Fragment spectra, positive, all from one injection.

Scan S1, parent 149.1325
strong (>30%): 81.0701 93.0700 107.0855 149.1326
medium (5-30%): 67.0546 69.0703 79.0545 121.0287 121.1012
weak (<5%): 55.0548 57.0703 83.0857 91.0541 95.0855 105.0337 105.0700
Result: Ion formula C11H17+; adduct and structure open. (p = 1.00). RT 480 s.
Peak assignments: 149.1326 C11H17+ (precursor); 107.0855 C8H11+ (loss of C3H6); 105.0700 C8H9+ (loss of C3H8); 95.0855 C7H11+ (loss of C4H6); 93.0700 C7H9+ (loss of C4H8); 91.0541 C7H7+ (loss of C4H10); 83.0857 C6H11+ (loss of C5H6); 81.0701 C6H9+ (loss of C5H8); 79.0545 C6H7+ (loss of C5H10); 69.0703 C5H9+ (loss of C6H8); 67.0546 C5H7+ (loss of C6H10); 55.0548 C4H7+ (loss of C7H10)

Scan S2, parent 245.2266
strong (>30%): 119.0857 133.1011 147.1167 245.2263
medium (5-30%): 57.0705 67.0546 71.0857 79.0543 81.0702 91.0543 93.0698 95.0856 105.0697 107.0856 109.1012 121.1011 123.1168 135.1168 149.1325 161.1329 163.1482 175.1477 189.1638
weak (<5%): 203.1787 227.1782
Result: Ion formula C18H29+; adduct and structure open. (p = 1.00). RT 491 s.
Peak assignments: 245.2263 C18H29+ (precursor); 203.1787 C15H23+ (loss of C3H6); 189.1638 C14H21+ (loss of C4H8); 175.1477 C13H19+ (loss of C5H10); 163.1482 C12H19+ (loss of C6H10); 161.1329 C12H17+ (loss of C6H12); 149.1325 C11H17+ (loss of C7H12); 147.1167 C11H15+ (loss of C7H14); 135.1168 C10H15+ (loss of C8H14); 133.1011 C10H13+ (loss of C8H16); 123.1168 C9H15+ (loss of C9H14); 119.0857 C9H11+ (loss of C9H18); 109.1012 C8H13+ (loss of C10H16); 107.0856 C8H11+ (loss of C10H18); 105.0697 C8H9+ (loss of C10H20); 95.0856 C7H11+ (loss of C11H18); 93.0698 C7H9+ (loss of C11H20); 91.0543 C7H7+ (loss of C11H22); 81.0702 C6H9+ (loss of C12H20); 79.0543 C6H7+ (loss of C12H22); 71.0857 C5H11+ (loss of C13H18); 67.0546 C5H7+ (loss of C13H22); 57.0705 C4H9+ (loss of C14H20)

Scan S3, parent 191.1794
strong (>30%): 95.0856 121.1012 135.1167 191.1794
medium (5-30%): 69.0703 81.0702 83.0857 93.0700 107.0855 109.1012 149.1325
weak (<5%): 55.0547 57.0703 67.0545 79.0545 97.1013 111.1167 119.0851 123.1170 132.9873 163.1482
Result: Ion formula C14H23+; adduct and structure open. (p = 1.00). RT 491 s.
Peak assignments: 191.1794 C14H23+ (precursor); 149.1325 C11H17+ (loss of C3H6); 135.1167 C10H15+ (loss of C4H8); 123.1170 C9H15+ (loss of C5H8); 111.1167 C8H15+ (loss of C6H8); 109.1012 C8H13+ (loss of C6H10); 107.0855 C8H11+ (loss of C6H12); 97.1013 C7H13+ (loss of C7H10); 95.0856 C7H11+ (loss of C7H12); 93.0700 C7H9+ (loss of C7H14); 83.0857 C6H11+ (loss of C8H12); 81.0702 C6H9+ (loss of C8H14); 79.0545 C6H7+ (loss of C8H16); 69.0703 C5H9+ (loss of C9H14); 67.0545 C5H7+ (loss of C9H16); 57.0703 C4H9+ (loss of C10H14); 55.0547 C4H7+ (loss of C10H16)

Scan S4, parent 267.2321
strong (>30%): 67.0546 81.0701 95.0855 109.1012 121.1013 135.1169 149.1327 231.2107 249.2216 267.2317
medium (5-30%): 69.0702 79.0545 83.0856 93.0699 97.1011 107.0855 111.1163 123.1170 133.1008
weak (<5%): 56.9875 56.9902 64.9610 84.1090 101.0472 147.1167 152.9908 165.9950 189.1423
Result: Ion formula C17H31O2+; adduct and structure open. (p = 1.00). RT 495 s.
Peak assignments: 267.2317 C17H31O2+ (precursor); 249.2216 C17H29O+ (loss of H2O); 231.2107 C17H27+ (loss of 2 H2O); 149.1327 C11H17+ (loss of C6H14O2); 135.1169 C10H15+ (loss of C7H16O2); 133.1008 C10H13+ (loss of C7H18O2); 123.1170 C9H15+ (loss of C8H16O2); 111.1163 C8H15+ (loss of C9H16O2); 109.1012 C8H13+ (loss of C9H18O2); 107.0855 C8H11+ (loss of C9H20O2); 97.1011 C7H13+ (loss of C10H18O2); 95.0855 C7H11+ (loss of C10H20O2); 93.0699 C7H9+ (loss of C10H22O2); 83.0856 C6H11+ (loss of C11H20O2); 81.0701 C6H9+ (loss of C11H22O2); 79.0545 C6H7+ (loss of C11H24O2); 69.0702 C5H9+ (loss of C12H22O2); 67.0546 C5H7+

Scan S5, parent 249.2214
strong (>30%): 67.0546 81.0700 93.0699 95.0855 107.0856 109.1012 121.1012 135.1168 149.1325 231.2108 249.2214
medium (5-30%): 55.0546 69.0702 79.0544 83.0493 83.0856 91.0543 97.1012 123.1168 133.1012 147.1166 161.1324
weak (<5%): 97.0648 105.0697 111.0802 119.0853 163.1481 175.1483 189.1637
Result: Ion formula C17H29O+; adduct and structure open. (p = 1.00) Possibly an in-source product of S4. RT 496 s.
Peak assignments: 249.2214 C17H29O+ (precursor); 231.2108 C17H27+ (loss of H2O); 175.1483 C13H19+ (loss of C4H10O); 161.1324 C12H17+ (loss of C5H12O); 149.1325 C11H17+ (loss of C6H12O); 147.1166 C11H15+ (loss of C6H14O); 135.1168 C10H15+ (loss of C7H14O); 133.1012 C10H13+ (loss of C7H16O); 123.1168 C9H15+ (loss of C8H14O); 109.1012 C8H13+ (loss of C9H16O); 107.0856 C8H11+ (loss of C9H18O); 97.1012 C7H13+ (loss of C10H16O); 97.0648 C6H9O+ (loss of C11H20); 95.0855 C7H11+ (loss of C10H18O); 93.0699 C7H9+ (loss of C10H20O); 91.0543 C7H7+ (loss of C10H22O); 83.0856 C6H11+ (loss of C11H18O); 83.0493 C5H7O+ (loss of C12H22); 81.0700 C6H9+ (loss of C11H20O); 79.0544 C6H7+ (loss of C11H22O); 69.0702 C5H9+ (loss of C12H20O); 67.0546 C5H7+ (loss of C12H22O); 55.0546 C4H7+ (loss of C13H22O)

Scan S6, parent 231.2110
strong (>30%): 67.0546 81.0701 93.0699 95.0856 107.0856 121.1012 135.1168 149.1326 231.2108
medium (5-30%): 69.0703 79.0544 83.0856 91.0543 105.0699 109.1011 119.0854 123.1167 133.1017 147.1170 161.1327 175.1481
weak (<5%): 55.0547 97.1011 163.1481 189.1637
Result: Ion formula C17H27+; adduct and structure open. (p = 1.00). RT 497 s.
Peak assignments: 231.2108 C17H27+ (precursor); 189.1637 C14H21+ (loss of C3H6); 175.1481 C13H19+ (loss of C4H8); 163.1481 C12H19+ (loss of C5H8); 161.1327 C12H17+ (loss of C5H10); 149.1326 C11H17+ (loss of C6H10); 147.1170 C11H15+ (loss of C6H12); 135.1168 C10H15+ (loss of C7H12); 133.1017 C10H13+ (loss of C7H14); 123.1167 C9H15+ (loss of C8H12); 119.0854 C9H11+ (loss of C8H16); 109.1011 C8H13+ (loss of C9H14); 107.0856 C8H11+ (loss of C9H16); 105.0699 C8H9+ (loss of C9H18); 95.0856 C7H11+ (loss of C10H16); 93.0699 C7H9+ (loss of C10H18); 91.0543 C7H7+ (loss of C10H20); 83.0856 C6H11+ (loss of C11H16); 81.0701 C6H9+ (loss of C11H18); 79.0544 C6H7+ (loss of C11H20); 69.0703 C5H9+ (loss of C12H18); 67.0546 C5H7+ (loss of C12H20); 55.0547 C4H7+ (loss of C13H20)

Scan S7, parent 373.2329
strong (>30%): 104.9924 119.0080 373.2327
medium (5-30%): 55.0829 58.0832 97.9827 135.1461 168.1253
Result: No annotation. RT 508 s.

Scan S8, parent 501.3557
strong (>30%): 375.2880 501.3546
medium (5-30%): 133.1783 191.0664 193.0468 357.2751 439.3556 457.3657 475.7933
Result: No confident match or formula. RT 543 s.

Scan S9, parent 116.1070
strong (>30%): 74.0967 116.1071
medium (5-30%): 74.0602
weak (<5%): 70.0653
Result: Ion formula C6H14NO+; adduct and structure open. (p = 1.00). RT 701 s.
Peak assignments: 116.1071 C6H14NO+ (precursor); 74.0967 C4H12N+ (loss of C2H2O); 74.0602 C3H8NO+ (loss of C3H6)

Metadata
Source given for the study: environmental samples
Instrument: Q Exactive
Study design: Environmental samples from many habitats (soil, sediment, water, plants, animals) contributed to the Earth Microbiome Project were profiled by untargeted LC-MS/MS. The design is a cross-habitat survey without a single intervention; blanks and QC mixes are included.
Method: C18 reversed-phase, positive mode, Q Exactive DDA
Study: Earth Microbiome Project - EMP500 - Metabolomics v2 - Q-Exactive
